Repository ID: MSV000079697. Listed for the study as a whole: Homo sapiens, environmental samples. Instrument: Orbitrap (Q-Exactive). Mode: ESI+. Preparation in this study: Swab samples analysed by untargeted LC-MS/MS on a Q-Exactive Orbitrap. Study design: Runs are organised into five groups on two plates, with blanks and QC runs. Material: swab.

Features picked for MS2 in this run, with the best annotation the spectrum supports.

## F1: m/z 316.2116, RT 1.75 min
81.070 ... 538 <C6H9+>
84.081 ... 359
102.092 ... 9999 <C5H12NO+>
103.095 ... 661
115.039 ... 440 <C5H7O3+>
123.117 ... 2226 <C9H15+>
124.120 ... 268
128.107 ... 382
200.103 ... 244
316.212 ... 4519 <C16H30NO5+ precursor>
C16H30NO5+; most likely C16H29NO5 as [M+H]+. No structure assigned.
Candidates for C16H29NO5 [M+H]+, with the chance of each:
- COC(=O)CCC(=O)OCCN1C(C)(C)CC(O)CC1(C)C, p=0.11
- CC1(C)CC(OC(=O)CCCC(=O)O)CC(C)(C)N1CCO (in silico), p=0.03
- COC(=O)CCC(=O)OC1CC(C)(C)N(CCO)C(C)(C)C1 (in silico), p=0.03
- other, p=0.83

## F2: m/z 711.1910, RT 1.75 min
123.044 ... 3415 <C7H7O2+>
127.039 ... 9999 <C6H7O3+>
128.042 ... 621
135.044 ... 2151 <C8H7O2+>
139.039 ... 6801 <C7H7O3+>
140.042 ... 541
151.039 ... 1465 <C8H7O3+>
163.039 ... 4572 <C9H7O3+>
165.055 ... 892 <C9H9O3+>
167.034 ... 503 <C8H7O4+>
185.081 ... 1922 <C9H13O4+>
229.049 ... 528 <C13H9O4+>
233.044 ... 613 <C12H9O5+>
243.065 ... 560 <C14H11O4+>
245.045 ... 525 <C13H9O5+>
247.060 ... 3838 <C13H11O5+>
248.063 ... 635
257.044 ... 783 <C14H9O5+>
259.060 ... 1445 <C14H11O5+>
271.060 ... 2893 <C15H11O5+>
275.055 ... 2046 <C14H11O6+>
283.060 ... 1307 <C16H11O5+>
287.055 ... 3083 <C15H11O6+>
288.058 ... 529
289.070 ... 2702 <C15H13O6+>
290.074 ... 495
291.086 ... 3994 <C15H15O6+>
292.090 ... 667
299.055 ... 659 <C16H11O6+>
301.070 ... 1891 <C16H13O6+>
303.086 ... 481 <C16H15O6+>
409.092 ... 2695 <C22H17O8+>
410.095 ... 812
411.106 ... 469 <C22H19O8+>
427.102 ... 1650 <C22H19O9+>
428.106 ... 507
C35H35O16+; most likely C35H34O16 as [M+H]+. No structure assigned.
Candidates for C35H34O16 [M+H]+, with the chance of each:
- Oc1cc(O)c2c(c1)OC(c1ccc(O)c(O)c1)C(OC1OCC(O)C(O)C1O)C2c1c(O)cc(O)c2c1OC(c1ccc(O)c(O)c1)C(O)C2 (in silico), p=0.16
- Oc1cc(O)c2c(c1)OC(c1ccc(O)c(O)c1)C(O)C2c1c(OC2OCC(O)C(O)C2O)cc(O)c2c1OC(c1ccc(O)c(O)c1)C(O)C2, p=0.06
- other, p=0.78

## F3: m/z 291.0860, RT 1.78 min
119.049 ... 233 <C8H7O+>
123.044 ... 4990 <C7H7O2+>
124.047 ... 452
139.039 ... 9999 <C7H7O3+>
140.042 ... 887
147.044 ... 1787 <C9H7O2+>
148.047 ... 224
151.039 ... 253 <C8H7O3+>
161.060 ... 473 <C10H9O2+>
165.055 ... 1583 <C9H9O3+>
179.070 ... 315 <C10H11O3+>
207.065 ... 997 <C11H11O4+ (loss of C4H4O2)>
291.086 ... 462 <C15H15O6+ precursor>
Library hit: epicatechin; C15H14O6; [M+H]+; c1c(O)cc2c(c1O)CC(O)C(c1ccc(O)c(O)c1)O2. Ambiguous: 3`,4,4`,5,7-Pentahydroxyflavan (Oc1cc(O)c2c(c1)OC(c1ccc(O)c(O)c1)CC2O) fits too. (Flavonoids) Possibly an in-source product of F2.

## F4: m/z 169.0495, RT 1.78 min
79.055 ... 235
81.034 ... 568 <C5H5O+ (loss of C3H4O3)>
81.070 ... 807 <C6H9+ (loss of C2O4)>
83.050 ... 273
93.070 ... 202
95.050 ... 222
95.086 ... 316
99.045 ... 695 <C5H7O2+ (loss of C3H2O2)>
105.070 ... 225
107.086 ... 495
109.029 ... 2990 <C6H5O2+ (loss of C2H4O2)>
109.065 ... 1296
109.101 ... 231
110.032 ... 223
111.008 ... 437 <C5H3O3+ (loss of C3H6O)>
111.044 ... 705 <C6H7O2+ (loss of C2H2O2)>
123.081 ... 614
125.096 ... 317
126.031 ... 1942 <C6H6O3+•>
127.040 ... 340
141.055 ... 9999 <C7H9O3+ (loss of CO)>
141.091 ... 441
142.058 ... 1001
151.039 ... 507 <C8H7O3+ (loss of H2O)>
151.075 ... 353
153.091 ... 204
154.026 ... 440
155.034 ... 839 <C7H7O4+ (loss of CH2)>
169.050 ... 7568 <C8H9O4+ precursor>
C8H9O4+; most likely C8H8O4 as [M+H]+. No structure assigned.
Candidates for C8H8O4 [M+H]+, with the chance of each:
- 2,6-Dimethoxyquinone, COC1=CC(=O)C=C(OC)C1=O, p=0.30
- 2,5-Dimethoxy-1,4-benzoquinone, COC1=CC(=O)C(OC)=CC1=O, p=0.17
- 4,5-dimethoxycyclohexa-3,5-diene-1,2-dione, COC1=CC(=O)C(=O)C=C1OC, p=0.09
- 3,5-dimethoxycyclohexa-3,5-diene-1,2-dione, COC1=CC(=O)C(=O)C(OC)=C1, p=0.05
- other, p=0.39

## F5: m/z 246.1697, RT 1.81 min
81.071 ... 754
85.029 ... 2156 <C4H5O2+>
86.097 ... 3337
95.050 ... 9999 <C6H7O+>
95.086 ... 1456 <C7H11+>
96.054 ... 829
99.044 ... 4279 <C5H7O2+>
103.039 ... 1329 <C4H7O3+>
109.065 ... 1986 <C7H9O+>
119.086 ... 1438 <C9H11+>
123.081 ... 1831 <C8H11O+>
124.087 ... 2467
125.060 ... 1337 <C7H9O2+>
133.101 ... 905
135.082 ... 790
145.049 ... 2030 <C6H9O4+>
147.080 ... 964 <C10H11O+ (loss of C2H13NO3)>
149.096 ... 1024 <C10H13O+ (loss of C2H11NO3)>
151.114 ... 1153
153.091 ... 8573 <C9H13O2+ (loss of C3H11NO2)>
154.095 ... 1002
165.091 ... 1525 <C10H13O2+ (loss of C2H11NO2)>
169.122 ... 1776 <C10H17O2+ (loss of C2H7NO2)>
171.068 ... 1227
183.031 ... 994
183.102 ... 1637 <C10H15O3+ (loss of C2H9NO)>
193.086 ... 3552
194.089 ... 718
210.149 ... 3598 <C12H20NO2+ (loss of 2 H2O)>
211.097 ... 5766
211.136 ... 3737
212.100 ... 780
218.081 ... 1050
228.159 ... 4711 <C12H22NO3+ (loss of H2O)>
229.110 ... 886
246.170 ... 7880 <C12H24NO4+ precursor>
Ion formula C12H24NO4+; adduct and structure open.
